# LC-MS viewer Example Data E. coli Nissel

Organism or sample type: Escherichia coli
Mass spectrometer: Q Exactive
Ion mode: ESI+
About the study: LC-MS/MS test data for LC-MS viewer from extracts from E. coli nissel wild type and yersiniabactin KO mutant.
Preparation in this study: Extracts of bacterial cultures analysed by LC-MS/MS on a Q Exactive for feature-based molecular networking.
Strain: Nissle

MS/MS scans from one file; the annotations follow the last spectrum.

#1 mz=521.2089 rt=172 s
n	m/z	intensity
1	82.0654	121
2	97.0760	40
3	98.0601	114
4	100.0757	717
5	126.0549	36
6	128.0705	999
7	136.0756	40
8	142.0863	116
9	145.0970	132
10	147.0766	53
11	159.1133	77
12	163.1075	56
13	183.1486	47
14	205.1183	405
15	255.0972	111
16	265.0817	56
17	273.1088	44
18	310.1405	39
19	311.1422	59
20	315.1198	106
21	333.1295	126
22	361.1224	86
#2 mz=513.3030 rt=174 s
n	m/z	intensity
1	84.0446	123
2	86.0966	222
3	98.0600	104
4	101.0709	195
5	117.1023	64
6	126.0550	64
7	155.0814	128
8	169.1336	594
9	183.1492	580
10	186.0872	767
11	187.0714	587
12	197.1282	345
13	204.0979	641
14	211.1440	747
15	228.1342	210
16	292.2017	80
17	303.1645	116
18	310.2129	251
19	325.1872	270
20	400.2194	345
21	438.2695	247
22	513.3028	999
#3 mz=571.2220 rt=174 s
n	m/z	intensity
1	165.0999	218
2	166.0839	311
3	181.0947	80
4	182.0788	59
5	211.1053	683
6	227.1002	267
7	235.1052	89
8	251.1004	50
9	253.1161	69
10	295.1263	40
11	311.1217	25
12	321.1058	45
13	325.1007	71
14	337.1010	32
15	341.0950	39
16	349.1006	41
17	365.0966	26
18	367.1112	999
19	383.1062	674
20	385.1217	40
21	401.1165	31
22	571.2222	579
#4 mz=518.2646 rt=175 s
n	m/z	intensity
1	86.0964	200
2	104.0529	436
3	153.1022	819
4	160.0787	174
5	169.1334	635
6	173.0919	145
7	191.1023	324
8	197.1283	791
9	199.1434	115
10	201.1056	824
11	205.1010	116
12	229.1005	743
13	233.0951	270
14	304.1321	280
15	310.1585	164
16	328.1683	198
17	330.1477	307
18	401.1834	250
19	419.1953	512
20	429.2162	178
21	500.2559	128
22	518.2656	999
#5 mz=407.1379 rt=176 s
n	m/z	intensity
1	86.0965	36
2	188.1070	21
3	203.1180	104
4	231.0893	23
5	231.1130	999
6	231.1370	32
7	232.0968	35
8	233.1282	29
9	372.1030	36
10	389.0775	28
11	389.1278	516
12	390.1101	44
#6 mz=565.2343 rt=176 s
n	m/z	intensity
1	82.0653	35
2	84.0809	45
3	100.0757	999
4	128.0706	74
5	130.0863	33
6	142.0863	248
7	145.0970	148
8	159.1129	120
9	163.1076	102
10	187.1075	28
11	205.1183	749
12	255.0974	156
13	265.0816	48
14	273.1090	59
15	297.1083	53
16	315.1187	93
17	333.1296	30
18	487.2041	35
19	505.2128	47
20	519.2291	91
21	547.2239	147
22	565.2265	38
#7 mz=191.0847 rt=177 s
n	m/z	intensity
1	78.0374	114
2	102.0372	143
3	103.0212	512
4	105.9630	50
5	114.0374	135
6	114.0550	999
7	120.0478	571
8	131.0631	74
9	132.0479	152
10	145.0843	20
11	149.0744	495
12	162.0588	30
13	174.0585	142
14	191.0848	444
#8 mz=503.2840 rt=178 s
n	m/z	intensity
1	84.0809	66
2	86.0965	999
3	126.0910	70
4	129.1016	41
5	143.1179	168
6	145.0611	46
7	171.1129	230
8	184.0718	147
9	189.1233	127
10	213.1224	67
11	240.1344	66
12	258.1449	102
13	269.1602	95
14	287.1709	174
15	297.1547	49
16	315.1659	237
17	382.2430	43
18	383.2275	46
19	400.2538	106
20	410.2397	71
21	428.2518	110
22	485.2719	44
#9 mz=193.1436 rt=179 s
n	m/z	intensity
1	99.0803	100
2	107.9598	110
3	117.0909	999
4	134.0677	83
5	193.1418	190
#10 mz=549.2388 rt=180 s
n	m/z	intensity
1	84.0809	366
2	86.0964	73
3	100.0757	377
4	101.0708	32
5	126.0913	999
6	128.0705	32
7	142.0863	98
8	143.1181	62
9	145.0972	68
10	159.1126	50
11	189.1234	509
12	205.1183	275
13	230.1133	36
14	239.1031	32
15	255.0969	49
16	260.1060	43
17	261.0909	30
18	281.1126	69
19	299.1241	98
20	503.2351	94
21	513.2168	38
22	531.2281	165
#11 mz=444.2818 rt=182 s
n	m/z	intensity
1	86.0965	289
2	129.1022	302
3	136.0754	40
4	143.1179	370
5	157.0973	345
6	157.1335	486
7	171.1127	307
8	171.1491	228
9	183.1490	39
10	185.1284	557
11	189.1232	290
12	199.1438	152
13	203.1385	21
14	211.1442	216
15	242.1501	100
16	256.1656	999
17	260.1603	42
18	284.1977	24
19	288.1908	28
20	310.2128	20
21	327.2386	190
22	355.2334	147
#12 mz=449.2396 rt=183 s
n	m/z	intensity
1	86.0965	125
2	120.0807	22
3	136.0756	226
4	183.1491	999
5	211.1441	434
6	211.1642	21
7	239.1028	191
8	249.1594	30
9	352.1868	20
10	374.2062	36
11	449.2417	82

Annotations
1 (521.2089): Ion C20H33N4O12+, likely [M+H]+ of C20H32N4O12; structure open. Likely class: Carboxylic acids and derivatives.
Possible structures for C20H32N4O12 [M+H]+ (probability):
  CC(=O)N(O)CCCCC(NC(=O)CC(O)(CC(=O)NC(CCCCN=O)C(=O)O)C(=O)O)C(=O)O (in silico): 0.11
  other: 0.89
Peak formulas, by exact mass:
  m/z 82.0654 C5H8N+
  m/z 98.0601 C5H8NO+
  m/z 100.0757 C5H10NO+
  m/z 128.0705 C6H10NO2+
  m/z 142.0863 C7H12NO2+
  m/z 145.0970 C6H13N2O2+
  m/z 147.0766 C5H11N2O3+
  m/z 159.1133 C7H15N2O2+
  m/z 163.1075 C6H15N2O3+
  m/z 183.1486 C10H19N2O+
  m/z 205.1183 C8H17N2O4+
  m/z 255.0972 C11H15N2O5+
  m/z 265.0817 C12H13N2O5+
  m/z 273.1088 C11H17N2O6+
  m/z 315.1198 C13H19N2O7+
  m/z 333.1295 C13H21N2O8+ (C7H12N2O4 lost)
2 (513.3030): Ion C23H41N6O7+, likely [M+H]+ of C23H40N6O7; structure open. Likely class: Polypeptides.
Peak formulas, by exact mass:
  m/z 84.0446 C4H6NO+
  m/z 86.0966 C5H12N+
  m/z 98.0600 C5H8NO+
  m/z 101.0709 C4H9N2O+
  m/z 117.1023 C5H13N2O+
  m/z 126.0550 C6H8NO2+
  m/z 155.0814 C7H11N2O2+
  m/z 169.1336 C9H17N2O+
  m/z 183.1492 C10H19N2O+
  m/z 186.0872 C7H12N3O3+
  m/z 187.0714 C7H11N2O4+
  m/z 197.1282 C10H17N2O2+
  m/z 204.0979 C7H14N3O4+
  m/z 211.1440 C11H19N2O2+
  m/z 228.1342 C10H18N3O3+
  m/z 292.2017 C16H26N3O2+
  m/z 310.2129 C16H28N3O3+
  m/z 325.1872 C15H25N4O4+ (C8H16N2O3 lost)
  m/z 400.2194 C17H30N5O6+ (C6H11NO lost)
  m/z 438.2695 C21H36N5O5+ (C2H5NO2 lost)
  m/z 513.3028 C23H41N6O7+ (precursor)
3 (571.2220): Ion C22H36N4NaO12+, likely [M+Na]+ of C22H36N4O12; structure open. Likely class: Carboxylic acids and derivatives. This ion alone may not settle the call.
Peak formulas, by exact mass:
  m/z 165.0999 C7H14N2NaO+
  m/z 166.0839 C7H13NNaO2+
  m/z 181.0947 C7H14N2NaO2+
  m/z 182.0788 C7H13NNaO3+
  m/z 211.1053 C8H16N2NaO3+
  m/z 227.1002 C8H16N2NaO4+
  m/z 235.1052 C10H16N2NaO3+
  m/z 251.1004 C10H16N2NaO4+
  m/z 253.1161 C10H18N2NaO4+
  m/z 571.2222 C22H36N4NaO12+ (precursor)
4 (518.2646): Ion C22H40N5O7S+, likely [M+H]+ of C22H39N5O7S; structure open. Likely class: Polypeptides.
Possible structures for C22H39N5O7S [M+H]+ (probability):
  CSCCC(NC(=O)C1CCCN1C(=O)C(N)C(C)C)C(=O)NC(C(=O)NC(C)C(=O)O)C(C)O (in silico): 0.19
  other: 0.81
Peak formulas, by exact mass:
  m/z 86.0964 C5H12N+
  m/z 104.0529 C4H10NS+
  m/z 153.1022 C8H13N2O+
  m/z 160.0787 C7H14NOS+
  m/z 169.1334 C9H17N2O+
  m/z 173.0919 C7H13N2O3+
  m/z 191.1023 C7H15N2O4+
  m/z 197.1283 C10H17N2O2+
  m/z 199.1434 C10H19N2O2+
  m/z 201.1056 C9H17N2OS+
  m/z 304.1321 C12H22N3O4S+
  m/z 310.1585 C15H24N3O2S+
  m/z 328.1683 C15H26N3O3S+ (C7H14N2O4 lost)
  m/z 330.1477 C14H24N3O4S+ (C8H16N2O3 lost)
  m/z 401.1834 C17H29N4O5S+ (C5H11NO2 lost)
  m/z 419.1953 C17H31N4O6S+ (C5H9NO lost)
  m/z 429.2162 C19H33N4O5S+ (C3H7NO2 lost)
  m/z 500.2559 C22H38N5O6S+ (H2O lost)
  m/z 518.2656 C22H40N5O7S+ (precursor)
5 (407.1379): Ion C18H23N4O5S+, likely [M+H]+ of C18H22N4O5S; structure open.
Peak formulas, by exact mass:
  m/z 203.1180 C12H15N2O+
  m/z 231.1130 C13H15N2O2+ (C5H8N2O3S lost)
  m/z 389.1278 C18H21N4O4S+ (H2O lost)
  m/z 390.1101 C18H20N3O5S+ (NH3 lost)
6 (565.2343): Neutral formula C22H36N4O13 ([M+H]+); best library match Aerobactin, SMILES CC(=O)N(O)CCCCC(NC(=O)CC(O)(CC(=O)NC(CCCCN(O)C(C)=O)C(=O)O)C(=O)O)C(=O)O.
Peak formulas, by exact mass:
  m/z 82.0653 C5H8N+
  m/z 84.0809 C5H10N+
  m/z 100.0757 C5H10NO+
  m/z 128.0706 C6H10NO2+
  m/z 130.0863 C6H12NO2+ from *CCCCN(O)C(C)=O
  m/z 142.0863 C7H12NO2+
  m/z 145.0970 C6H13N2O2+
  m/z 159.1129 C7H15N2O2+
  m/z 163.1076 C6H15N2O3+
  m/z 187.1075 C8H15N2O3+
  m/z 205.1183 C8H17N2O4+ from *NC(CCCCN(O)C(C)=O)C(=O)O
  m/z 255.0974 C11H15N2O5+
  m/z 265.0816 C12H13N2O5+
  m/z 273.1090 C11H17N2O6+
  m/z 297.1083 C13H17N2O6+
  m/z 315.1187 C13H19N2O7+
  m/z 333.1296 C13H21N2O8+ from *CC(O)(CC(=O)NC(CCCCN(O)C(C)=O)C(=O)O)C(=O)O
  m/z 487.2041 C20H31N4O10+ (C2H6O3 lost)
  m/z 505.2128 C20H33N4O11+ (C2H4O2 lost)
  m/z 519.2291 C21H35N4O11+ (CH2O2 lost)
  m/z 547.2239 C22H35N4O12+ (H2O lost)
7 (191.0847): Ion C7H15N2O2S+, likely [M+H]+ of C7H14N2O2S; structure open. Likely class: Carboxylic acids and derivatives.
Possible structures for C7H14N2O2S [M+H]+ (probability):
  S-[2-(3-aminopropanoylamino)ethyl] ethanethioate, CC(=O)SCCNC(=O)CCN: 0.32
  CC(=O)NCCC(=O)SCCN (in silico): 0.04
  other: 0.64
Peak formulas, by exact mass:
  m/z 78.0374 C2H8NS+ (C5H7NO2 lost)
  m/z 102.0372 C4H8NS+ (C3H7NO2 lost)
  m/z 103.0212 C4H7OS+ (C3H8N2O lost)
  m/z 114.0374 C5H8NS+ (C2H7NO2 lost)
  m/z 114.0550 C5H8NO2+ (C2H7NS lost)
  m/z 120.0478 C4H10NOS+ (C3H5NO lost)
  m/z 131.0631 C5H11N2S+ (C2H4O2 lost)
  m/z 132.0479 C5H10NOS+ (C2H5NO lost)
  m/z 149.0744 C5H13N2OS+ (C2H2O lost)
  m/z 174.0585 C7H12NO2S+ (NH3 lost)
  m/z 191.0848 C7H15N2O2S+ (precursor)
8 (503.2840): Ion C21H39N6O8+, likely [M+H]+ of C21H38N6O8; structure open.
Peak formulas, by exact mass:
  m/z 84.0809 C5H10N+
  m/z 86.0965 C5H12N+
  m/z 126.0910 C7H12NO+
  m/z 129.1016 C6H13N2O+
  m/z 143.1179 C7H15N2O+
  m/z 145.0611 C5H9N2O3+
  m/z 171.1129 C8H15N2O2+
  m/z 184.0718 C7H10N3O3+
  m/z 189.1233 C8H17N2O3+
  m/z 240.1344 C11H18N3O3+
  m/z 258.1449 C11H20N3O4+
  m/z 287.1709 C12H23N4O4+
  m/z 315.1659 C13H23N4O5+ (C8H16N2O3 lost)
  m/z 383.2275 C18H31N4O5+ (C3H8N2O3 lost)
  m/z 400.2538 C18H34N5O5+ (C3H5NO3 lost)
  m/z 410.2397 C19H32N5O5+ (C2H7NO3 lost)
  m/z 485.2719 C21H37N6O7+ (H2O lost)
9 (193.1436): Ion C9H21O4+, likely [M+H]+ of C9H20O4; structure open.
Peak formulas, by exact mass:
  m/z 99.0803 C6H11O+ (C3H10O3 lost)
  m/z 117.0909 C6H13O2+ (C3H8O2 lost)
  m/z 193.1418 C9H21O4+ (precursor)
10 (549.2388): Level 3: related to the [M+H]+ ion of Aerobactin, CC(=O)N(O)CCCCC(NC(=O)CC(O)(CC(=O)NC(CCCCN(O)C(C)=O)C(=O)O)C(=O)O)C(=O)O, with -O (-15.9949 Da). Formula C22H36N4O12, [M+H]+. The formula is firmer than the structure.
Peak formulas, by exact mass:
  m/z 84.0809 C5H10N+
  m/z 100.0757 C5H10NO+
  m/z 126.0913 C7H12NO+
  m/z 128.0705 C6H10NO2+
  m/z 142.0863 C7H12NO2+
  m/z 143.1181 C7H15N2O+
  m/z 145.0972 C6H13N2O2+
  m/z 159.1126 C7H15N2O2+
  m/z 189.1234 C8H17N2O3+
  m/z 205.1183 C8H17N2O4+
  m/z 239.1031 C11H15N2O4+
  m/z 255.0969 C11H15N2O5+
  m/z 281.1126 C13H17N2O5+
  m/z 299.1241 C13H19N2O6+
  m/z 503.2351 C21H35N4O10+ (CH2O2 lost)
  m/z 513.2168 C22H33N4O10+ (2 H2O lost)
  m/z 531.2281 C22H35N4O11+ (H2O lost)
11 (444.2818): Ion C20H38N5O6+, likely [M+H]+ of C20H37N5O6; structure open.
Peak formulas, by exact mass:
  m/z 86.0965 C5H12N+
  m/z 129.1022 C6H13N2O+
  m/z 143.1179 C7H15N2O+
  m/z 157.0973 C7H13N2O2+
  m/z 157.1335 C8H17N2O+
  m/z 171.1127 C8H15N2O2+
  m/z 171.1491 C9H19N2O+
  m/z 185.1284 C9H17N2O2+
  m/z 189.1232 C8H17N2O3+
  m/z 199.1438 C10H19N2O2+
  m/z 211.1442 C11H19N2O2+
  m/z 242.1501 C11H20N3O3+
  m/z 256.1656 C12H22N3O3+ (C8H16N2O3 lost)
  m/z 260.1603 C11H22N3O4+ (C9H16N2O2 lost)
  m/z 327.2386 C16H31N4O3+ (C4H7NO3 lost)
  m/z 355.2334 C17H31N4O4+ (C3H7NO2 lost)
12 (449.2396): Ion C22H33N4O6+, likely [M+H]+ of C22H32N4O6; structure open. Likely class: Polypeptides.
Possible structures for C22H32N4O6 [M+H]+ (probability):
  CC(C)CC(NC(=O)C1CCCN1)C(=O)NC(Cc1ccc(O)cc1)C(=O)NCC(=O)O (in silico): 0.09
  CCC(C)C(NC(=O)C1CCCN1)C(=O)NC(Cc1ccc(O)cc1)C(=O)NCC(=O)O (in silico): 0.06
  other: 0.85
Peak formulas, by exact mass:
  m/z 86.0965 C5H12N+
  m/z 136.0756 C8H10NO+
  m/z 183.1491 C10H19N2O+
  m/z 211.1441 C11H19N2O2+
  m/z 239.1028 C11H15N2O4+
  m/z 449.2417 C22H33N4O6+ (precursor)
